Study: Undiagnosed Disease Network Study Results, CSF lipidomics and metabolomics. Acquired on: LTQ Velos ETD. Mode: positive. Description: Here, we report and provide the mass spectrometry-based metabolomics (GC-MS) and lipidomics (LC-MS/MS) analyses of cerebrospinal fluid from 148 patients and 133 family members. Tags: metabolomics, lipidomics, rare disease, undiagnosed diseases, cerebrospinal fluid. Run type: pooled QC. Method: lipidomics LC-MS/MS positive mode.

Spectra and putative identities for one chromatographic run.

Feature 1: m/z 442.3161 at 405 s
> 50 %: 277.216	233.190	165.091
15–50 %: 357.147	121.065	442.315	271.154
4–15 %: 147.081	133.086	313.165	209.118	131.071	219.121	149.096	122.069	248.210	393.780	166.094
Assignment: Likely formula C24H40O6 ([M+NH4]+, ion C24H44NO6+). Class: Benzene and substituted derivatives.
Peak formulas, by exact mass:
  121.065: C8H9O+
  131.071: C6H11O3+
  147.081: C10H11O+
  149.096: C10H13O+
  165.091: C10H13O2+
  209.118: C12H17O3+
  233.190: C16H25O+
  271.154: C14H23O5+
  277.216: C18H29O2+
  313.165: C16H25O6+
  442.315: precursor

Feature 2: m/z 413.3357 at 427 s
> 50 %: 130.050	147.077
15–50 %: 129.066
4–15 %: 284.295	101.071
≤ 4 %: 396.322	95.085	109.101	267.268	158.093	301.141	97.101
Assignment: Level 2: C23H44N2O4 | [M+H]+ | CCCCCCCCCCCCCCCCCC(=O)NC(CCC(N)=O)C(=O)O Branching and double-bond position are not determined by this spectrum.
Peak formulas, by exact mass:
  95.085: C7H11+
  97.101: C7H13+
  101.071: C4H9N2O+
  109.101: C8H13+
  129.066: C5H9N2O2+
  130.050: C5H8NO3+
  147.077: C5H11N2O3+
  267.268: C18H35O+
  284.295: C18H38NO+

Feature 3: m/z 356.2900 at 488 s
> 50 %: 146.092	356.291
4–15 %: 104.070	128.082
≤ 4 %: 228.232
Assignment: Likely formula C19H37N3O3 ([M+H]+, ion C19H38N3O3+).
Candidates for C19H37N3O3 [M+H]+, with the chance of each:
  CCCCCCCCCCCCCC(=O)NC(=N)N(C)CC(=O)OC (in silico), p=15%
  not listed, p=85%
Peak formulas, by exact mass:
  104.070: C4H10NO2+
  128.082: C5H10N3O+
  146.092: C5H12N3O2+
  356.291: precursor

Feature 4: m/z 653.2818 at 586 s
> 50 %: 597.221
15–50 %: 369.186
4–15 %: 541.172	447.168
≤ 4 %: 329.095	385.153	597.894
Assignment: Level 4: C36H39F3N2O6 | [M+H]+.
Peak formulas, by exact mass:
  447.168: C27H22F3N2O+
  541.172: C29H26F3NO6+•
  597.221: C32H32F3N2O6+

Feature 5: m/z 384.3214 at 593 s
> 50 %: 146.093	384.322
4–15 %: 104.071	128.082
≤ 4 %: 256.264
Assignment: Likely formula C21H41N3O3 ([M+H]+, ion C21H42N3O3+). Class: Carboxylic acids and derivatives.
Candidates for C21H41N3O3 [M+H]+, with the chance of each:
  CCCCCCCCCCCCCCCC(=O)NC(=N)N(C)CC(=O)OC (in silico), p=15%
  not listed, p=85%
Peak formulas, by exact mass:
  104.071: C4H10NO2+
  128.082: C5H10N3O+
  146.093: C5H12N3O2+
  384.322: precursor

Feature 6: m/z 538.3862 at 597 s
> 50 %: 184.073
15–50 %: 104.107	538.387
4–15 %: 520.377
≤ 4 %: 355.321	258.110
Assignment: lysophosphatidylcholine; LPC 19:0; C27H56NO7P; [M+H]+.
Peak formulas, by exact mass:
  104.107: C5H14NO+
  184.073: C5H15NO4P+
  520.377: C27H55NO6P+
  538.387: precursor

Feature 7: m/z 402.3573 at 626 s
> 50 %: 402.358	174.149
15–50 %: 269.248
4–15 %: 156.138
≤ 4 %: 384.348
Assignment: Likely formula C23H47NO4 ([M+H]+, ion C23H48NO4+).
Peak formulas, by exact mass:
  156.138: C9H18NO+
  174.149: C9H20NO2+
  269.248: C17H33O2+
  384.348: C23H46NO3+
  402.358: precursor

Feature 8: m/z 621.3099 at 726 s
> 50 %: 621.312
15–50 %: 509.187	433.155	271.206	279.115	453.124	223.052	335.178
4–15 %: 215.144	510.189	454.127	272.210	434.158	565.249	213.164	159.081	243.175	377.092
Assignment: Likely formula C33H50O7P2 ([M+H]+, ion C33H51O7P2+). Class: Benzene and substituted derivatives.
Candidates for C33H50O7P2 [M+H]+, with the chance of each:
  CC(C)(C)c1ccc(OP2OCC3(CO2)COP(=O)(Oc2ccc(C(C)(C)C)cc2C(C)(C)C)OC3)c(C(C)(C)C)c1, p=30%
  CC(C)(C)c1ccc(OP2(=O)OCC3(CO2)COP(=O)(c2ccc(C(C)(C)C)cc2C(C)(C)C)OC3)c(C(C)(C)C)c1 (in silico), p=4%
  not listed, p=66%
Peak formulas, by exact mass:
  159.081: C11H11O+
  213.164: C16H21+
  215.144: C15H19O+
  223.052: C11H12O3P+
  243.175: C17H23O+
  271.206: C19H27O+
  279.115: C15H20O3P+
  335.178: C19H28O3P+
  377.092: C15H23O7P2+
  433.155: C19H31O7P2+
  453.124: C21H27O7P2+
  509.187: C25H35O7P2+
  565.249: C29H43O7P2+
  621.312: precursor

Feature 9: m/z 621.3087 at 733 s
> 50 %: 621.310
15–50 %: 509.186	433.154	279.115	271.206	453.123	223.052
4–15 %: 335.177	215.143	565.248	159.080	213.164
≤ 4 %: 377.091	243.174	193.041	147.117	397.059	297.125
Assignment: Likely formula C33H50O7P2 ([M+H]+, ion C33H51O7P2+). Class: Benzene and substituted derivatives.
Candidates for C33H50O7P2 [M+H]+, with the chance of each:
  CC(C)(C)c1ccc(OP2OCC3(CO2)COP(=O)(Oc2ccc(C(C)(C)C)cc2C(C)(C)C)OC3)c(C(C)(C)C)c1, p=30%
  CC(C)(C)c1ccc(OP2(=O)OCC3(CO2)COP(=O)(c2ccc(C(C)(C)C)cc2C(C)(C)C)OC3)c(C(C)(C)C)c1 (in silico), p=4%
  not listed, p=66%
Peak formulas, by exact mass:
  147.117: C11H15+
  159.080: C11H11O+
  213.164: C16H21+
  215.143: C15H19O+
  223.052: C11H12O3P+
  243.174: C17H23O+
  271.206: C19H27O+
  279.115: C15H20O3P+
  297.125: C15H22O4P+
  335.177: C19H28O3P+
  377.091: C15H23O7P2+
  397.059: C17H19O7P2+
  433.154: C19H31O7P2+
  453.123: C21H27O7P2+
  509.186: C25H35O7P2+
  565.248: C29H43O7P2+
  621.310: precursor

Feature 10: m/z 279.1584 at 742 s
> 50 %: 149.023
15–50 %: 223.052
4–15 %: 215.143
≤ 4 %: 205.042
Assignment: Likely formula C16H22O4 ([M+H]+, ion C16H23O4+). Class: Benzene and substituted derivatives.
Candidates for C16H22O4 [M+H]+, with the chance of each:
  Dibutyl phthalate, CCCCOC(=O)c1ccccc1C(=O)OCCCC, p=30%
  Diisobutyl phthalate, CC(C)COC(=O)c1ccccc1C(=O)OCC(C)C, p=9%
  Octyl hydrogen phthalate, CCCCCCCCOC(=O)c1ccccc1C(=O)O, p=4%
  not listed, p=57%
Peak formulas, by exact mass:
  149.023: C8H5O3+
  215.143: C15H19O+

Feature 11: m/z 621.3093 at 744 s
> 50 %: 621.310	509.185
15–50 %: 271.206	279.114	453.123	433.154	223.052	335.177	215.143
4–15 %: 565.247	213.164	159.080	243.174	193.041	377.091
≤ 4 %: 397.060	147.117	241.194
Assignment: Likely formula C33H50O7P2 ([M+H]+, ion C33H51O7P2+). Class: Benzene and substituted derivatives.
Candidates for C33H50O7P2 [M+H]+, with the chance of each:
  CC(C)(C)c1ccc(OP2OCC3(CO2)COP(=O)(Oc2ccc(C(C)(C)C)cc2C(C)(C)C)OC3)c(C(C)(C)C)c1, p=30%
  CC(C)(C)c1ccc(OP2(=O)OCC3(CO2)COP(=O)(c2ccc(C(C)(C)C)cc2C(C)(C)C)OC3)c(C(C)(C)C)c1 (in silico), p=4%
  not listed, p=66%
Peak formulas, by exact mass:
  147.117: C11H15+
  159.080: C11H11O+
  213.164: C16H21+
  215.143: C15H19O+
  223.052: C11H12O3P+
  241.194: C18H25+
  243.174: C17H23O+
  271.206: C19H27O+
  279.114: C15H20O3P+
  335.177: C19H28O3P+
  377.091: C15H23O7P2+
  397.060: C17H19O7P2+
  433.154: C19H31O7P2+
  453.123: C21H27O7P2+
  509.185: C25H35O7P2+
  565.247: C29H43O7P2+
  621.310: precursor

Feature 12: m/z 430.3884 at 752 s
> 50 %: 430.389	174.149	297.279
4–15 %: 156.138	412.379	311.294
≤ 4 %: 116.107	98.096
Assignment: Likely formula C25H51NO4 ([M+H]+, ion C25H52NO4+). Class: Fatty Acyls.
Candidates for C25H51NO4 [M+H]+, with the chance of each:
  CCCCCCCCCCCCCCCC(=O)OC(C)CN(CC(C)O)CC(C)O (in silico), p=17%
  not listed, p=83%
Peak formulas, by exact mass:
  156.138: C9H18NO+
  174.149: C9H20NO2+
  297.279: C19H37O2+
  311.294: C20H39O2+
  412.379: C25H50NO3+
  430.389: precursor

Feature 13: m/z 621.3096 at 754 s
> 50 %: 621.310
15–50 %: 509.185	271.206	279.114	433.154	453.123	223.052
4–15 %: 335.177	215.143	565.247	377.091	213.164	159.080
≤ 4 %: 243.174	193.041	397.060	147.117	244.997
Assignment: Likely formula C33H50O7P2 ([M+H]+, ion C33H51O7P2+). Class: Benzene and substituted derivatives.
Candidates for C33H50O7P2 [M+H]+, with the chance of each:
  CC(C)(C)c1ccc(OP2OCC3(CO2)COP(=O)(Oc2ccc(C(C)(C)C)cc2C(C)(C)C)OC3)c(C(C)(C)C)c1, p=30%
  CC(C)(C)c1ccc(OP2(=O)OCC3(CO2)COP(=O)(c2ccc(C(C)(C)C)cc2C(C)(C)C)OC3)c(C(C)(C)C)c1 (in silico), p=4%
  not listed, p=66%
Peak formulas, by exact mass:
  147.117: C11H15+
  159.080: C11H11O+
  213.164: C16H21+
  215.143: C15H19O+
  223.052: C11H12O3P+
  243.174: C17H23O+
  244.997: C5H11O7P2+
  271.206: C19H27O+
  279.114: C15H20O3P+
  335.177: C19H28O3P+
  377.091: C15H23O7P2+
  397.060: C17H19O7P2+
  433.154: C19H31O7P2+
  453.123: C21H27O7P2+
  509.185: C25H35O7P2+
  565.247: C29H43O7P2+
  621.310: precursor

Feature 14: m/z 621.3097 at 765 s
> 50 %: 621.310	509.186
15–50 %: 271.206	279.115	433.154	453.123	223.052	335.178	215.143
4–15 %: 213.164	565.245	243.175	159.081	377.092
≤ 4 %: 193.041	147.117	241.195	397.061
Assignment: Likely formula C33H50O7P2 ([M+H]+, ion C33H51O7P2+). Class: Benzene and substituted derivatives.
Candidates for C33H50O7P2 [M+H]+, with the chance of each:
  CC(C)(C)c1ccc(OP2OCC3(CO2)COP(=O)(Oc2ccc(C(C)(C)C)cc2C(C)(C)C)OC3)c(C(C)(C)C)c1, p=30%
  CC(C)(C)c1ccc(OP2(=O)OCC3(CO2)COP(=O)(c2ccc(C(C)(C)C)cc2C(C)(C)C)OC3)c(C(C)(C)C)c1 (in silico), p=4%
  not listed, p=66%
Peak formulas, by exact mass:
  147.117: C11H15+
  159.081: C11H11O+
  213.164: C16H21+
  215.143: C15H19O+
  223.052: C11H12O3P+
  241.195: C18H25+
  243.175: C17H23O+
  271.206: C19H27O+
  279.115: C15H20O3P+
  335.178: C19H28O3P+
  377.092: C15H23O7P2+
  397.061: C17H19O7P2+
  433.154: C19H31O7P2+
  453.123: C21H27O7P2+
  509.186: C25H35O7P2+
  621.310: precursor

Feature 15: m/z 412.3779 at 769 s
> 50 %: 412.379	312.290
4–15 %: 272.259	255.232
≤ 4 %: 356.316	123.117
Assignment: Likely formula C25H49NO3 ([M+H]+, ion C25H50NO3+). Class: Fatty Acyls.
Candidates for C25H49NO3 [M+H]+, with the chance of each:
  CCCCCCCCCCCCCC(=O)OCCN1C(C)(C)CC(O)CC1(C)C (in silico), p=18%
  not listed, p=82%
Peak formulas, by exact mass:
  255.232: C16H31O2+
  272.259: C16H34NO2+
  312.290: C19H38NO2+
  356.316: C21H42NO3+
  412.379: precursor

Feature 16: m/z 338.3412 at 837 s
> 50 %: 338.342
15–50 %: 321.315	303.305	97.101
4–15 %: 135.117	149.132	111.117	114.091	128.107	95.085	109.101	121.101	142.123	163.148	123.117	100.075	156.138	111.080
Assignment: FA 22:1 amide, C22H43NO, [M+H]+ (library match). Class: fatty acid amide.
Peak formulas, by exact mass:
  97.101: C7H13+
  109.101: C8H13+
  111.117: C8H15+
  114.091: C6H12NO+
  121.101: C9H13+
  123.117: C9H15+
  128.107: C7H14NO+
  135.117: C10H15+
  142.123: C8H16NO+
  149.132: C11H17+
  156.138: C9H18NO+
  163.148: C12H19+
  303.305: C22H39+
  321.315: C22H41O+
  338.342: precursor

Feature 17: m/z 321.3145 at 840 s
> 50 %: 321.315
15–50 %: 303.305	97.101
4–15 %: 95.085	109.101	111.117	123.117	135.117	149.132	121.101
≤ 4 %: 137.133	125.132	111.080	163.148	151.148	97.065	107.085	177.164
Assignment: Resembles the [M+H-H2O]+ spectrum of Lactobacillic acid (CCCCCCC1CC1CCCCCCCCCC(=O)O, m/z 279.2682); the precursor differs by +C3H6. (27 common, 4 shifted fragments) Ion formula C22H41O+. Possibly an in-source product of 16.
Peak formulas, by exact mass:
  95.085: C7H11+
  97.065: C6H9O+
  97.101: C7H13+
  107.085: C8H11+
  109.101: C8H13+
  111.080: C7H11O+
  111.117: C8H15+
  121.101: C9H13+
  123.117: C9H15+
  125.132: C9H17+
  135.117: C10H15+
  137.133: C10H17+
  149.132: C11H17+
  151.148: C11H19+
  163.148: C12H19+
  177.164: C13H21+
  303.305: C22H39+
  321.315: precursor

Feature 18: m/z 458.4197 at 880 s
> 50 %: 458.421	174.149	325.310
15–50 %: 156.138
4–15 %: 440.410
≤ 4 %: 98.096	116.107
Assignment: Likely formula C27H55NO4 ([M+H]+, ion C27H56NO4+). Class: Fatty Acyls.
Candidates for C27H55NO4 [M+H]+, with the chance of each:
  CCCCCCCCCCCCCCCCCC(=O)OC(C)CN(CC(C)O)CC(C)O (in silico), p=10%
  not listed, p=90%
Peak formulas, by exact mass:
  156.138: C9H18NO+
  174.149: C9H20NO2+
  325.310: C21H41O2+
  440.410: C27H54NO3+
  458.421: precursor

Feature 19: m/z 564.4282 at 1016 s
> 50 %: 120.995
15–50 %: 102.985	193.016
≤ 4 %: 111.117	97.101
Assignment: The ion is C30H62NO6S+.
Peak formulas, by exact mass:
  102.985: C3H3O2S+
  120.995: C3H5O3S+
  193.016: C6H9O5S+

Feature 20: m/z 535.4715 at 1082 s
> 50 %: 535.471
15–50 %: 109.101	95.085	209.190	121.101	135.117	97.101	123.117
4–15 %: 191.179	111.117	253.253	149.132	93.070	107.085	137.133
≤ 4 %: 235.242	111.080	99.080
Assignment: The ion is C34H63O4+. Class: Glycerolipids.
Peak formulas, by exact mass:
  93.070: C7H9+
  95.085: C7H11+
  97.101: C7H13+
  99.080: C6H11O+
  107.085: C8H11+
  109.101: C8H13+
  111.080: C7H11O+
  111.117: C8H15+
  121.101: C9H13+
  123.117: C9H15+
  135.117: C10H15+
  137.133: C10H17+
  149.132: C11H17+
  191.179: C14H23+
  209.190: C14H25O+
  235.242: C17H31+
  253.253: C17H33O+
  535.471: precursor

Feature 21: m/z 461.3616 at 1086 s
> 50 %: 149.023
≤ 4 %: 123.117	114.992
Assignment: The ion is C29H49O4+. Class: Benzene and substituted derivatives.
Peak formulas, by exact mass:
  149.023: C8H5O3+

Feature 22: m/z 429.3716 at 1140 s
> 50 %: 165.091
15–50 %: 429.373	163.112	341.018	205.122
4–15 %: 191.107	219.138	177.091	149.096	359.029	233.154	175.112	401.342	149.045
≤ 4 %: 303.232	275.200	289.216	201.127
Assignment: The ion is C29H49O2+. Class: Prenol lipids.
Peak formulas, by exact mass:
  149.096: C10H13O+
  163.112: C11H15O+
  165.091: C10H13O2+
  175.112: C12H15O+
  177.091: C11H13O2+
  191.107: C12H15O2+
  205.122: C13H17O2+
  219.138: C14H19O2+
  233.154: C15H21O2+
  401.342: C27H45O2+
  429.373: precursor

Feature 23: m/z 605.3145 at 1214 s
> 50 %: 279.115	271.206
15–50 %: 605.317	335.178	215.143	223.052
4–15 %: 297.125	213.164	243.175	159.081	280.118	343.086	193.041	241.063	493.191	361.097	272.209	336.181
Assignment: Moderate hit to Bis (2,4-di-tert-butylphenyl) pentaerythritol diphosphite, C(C)(C)(C)c1cc(C(C)(C)C)ccc1OP1OCC2(COP(Oc3ccc(C(C)(C)C)cc3C(C)(C)C)OC2)CO1; C33H50O6P2 as [M+H]+. The formula is firmer than the structure.
Peak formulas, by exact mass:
  159.081: C11H11O+
  213.164: C16H21+
  215.143: C15H19O+
  223.052: C11H12O3P+
  243.175: C17H23O+
  271.206: C19H27O+
  279.115: C15H20O3P+
  335.178: C19H28O3P+
  605.317: precursor

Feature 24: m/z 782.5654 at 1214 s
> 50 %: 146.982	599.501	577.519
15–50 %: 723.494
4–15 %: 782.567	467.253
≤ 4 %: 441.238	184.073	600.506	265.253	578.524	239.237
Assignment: [M+Na]+ of PC 34:1, C42H82NO8P.
Peak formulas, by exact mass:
  146.982: C2H5NaO4P+
  467.253: C23H41NaO6P+
  577.519: C37H69O4+
  599.501: C37H68NaO4+
  723.494: C39H73NaO8P+
  782.567: precursor

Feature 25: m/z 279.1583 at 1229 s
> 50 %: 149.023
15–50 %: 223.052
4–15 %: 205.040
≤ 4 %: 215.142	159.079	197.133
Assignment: Likely formula C16H22O4 ([M+H]+, ion C16H23O4+). Class: Benzene and substituted derivatives.
Candidates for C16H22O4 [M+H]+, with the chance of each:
  Dibutyl phthalate, CCCCOC(=O)c1ccccc1C(=O)OCCCC, p=30%
  Diisobutyl phthalate, CC(C)COC(=O)c1ccccc1C(=O)OCC(C)C, p=9%
  Octyl hydrogen phthalate, CCCCCCCCOC(=O)c1ccccc1C(=O)O, p=4%
  not listed, p=57%
Peak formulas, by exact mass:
  149.023: C8H5O3+

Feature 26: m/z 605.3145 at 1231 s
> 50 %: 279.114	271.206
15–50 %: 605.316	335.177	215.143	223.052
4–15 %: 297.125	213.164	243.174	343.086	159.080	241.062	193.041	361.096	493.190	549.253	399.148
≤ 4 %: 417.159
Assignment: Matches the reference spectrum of Bis (2,4-di-tert-butylphenyl) pentaerythritol diphosphite. Formula C33H50O6P2, ion [M+H]+, structure CC(C)(C)c1ccc(OP2OCC3(CO2)COP(Oc2ccc(C(C)(C)C)cc2C(C)(C)C)OC3)c(C(C)(C)C)c1.
Peak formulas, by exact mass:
  159.080: C11H11O+
  213.164: C16H21+
  215.143: C15H19O+
  223.052: C11H12O3P+
  243.174: C17H23O+
  271.206: C19H27O+
  279.114: C15H20O3P+
  335.177: C19H28O3P+
  605.316: precursor

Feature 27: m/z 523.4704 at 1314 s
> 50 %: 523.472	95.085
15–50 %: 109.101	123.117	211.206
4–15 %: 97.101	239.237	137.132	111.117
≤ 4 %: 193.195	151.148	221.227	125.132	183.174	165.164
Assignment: The ion is C33H63O4+. Class: Glycerolipids.
Peak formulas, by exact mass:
  95.085: C7H11+
  97.101: C7H13+
  109.101: C8H13+
  111.117: C8H15+
  123.117: C9H15+
  137.132: C10H17+
  151.148: C11H19+
  193.195: C14H25+
  211.206: C14H27O+
  221.227: C16H29+
  239.237: C16H31O+
  523.472: precursor

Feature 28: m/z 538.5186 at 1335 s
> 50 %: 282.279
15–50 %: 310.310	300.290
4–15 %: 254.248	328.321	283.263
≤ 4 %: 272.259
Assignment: Likely formula C34H67NO3 ([M+H]+, ion C34H68NO3+). Class: Fatty Acyls.
Candidates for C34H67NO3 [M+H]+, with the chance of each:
  2-(hexadecanoylamino)ethyl hexadecanoate, CCCCCCCCCCCCCCCC(=O)NCCOC(=O)CCCCCCCCCCCCCCC, p=25%
  N-hexadecanoyl-N-(2-hydroxyethyl)hexadecanamide, CCCCCCCCCCCCCCCC(=O)N(CCO)C(=O)CCCCCCCCCCCCCCC, p=6%
  not listed, p=69%
Peak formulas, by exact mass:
  254.248: C16H32NO+
  282.279: C18H36NO+
  283.263: C18H35O2+
  300.290: C18H38NO2+
  310.310: C20H40NO+
  328.321: C20H42NO2+

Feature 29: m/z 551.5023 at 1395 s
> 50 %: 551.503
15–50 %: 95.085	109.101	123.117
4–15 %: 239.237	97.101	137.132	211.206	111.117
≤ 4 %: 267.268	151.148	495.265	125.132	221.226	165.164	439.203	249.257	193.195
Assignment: The ion is C35H67O4+. Class: Glycerolipids.
Peak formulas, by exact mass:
  95.085: C7H11+
  97.101: C7H13+
  109.101: C8H13+
  111.117: C8H15+
  123.117: C9H15+
  125.132: C9H17+
  137.132: C10H17+
  151.148: C11H19+
  165.164: C12H21+
  211.206: C14H27O+
  221.226: C16H29+
  239.237: C16H31O+
  267.268: C18H35O+
  551.503: precursor
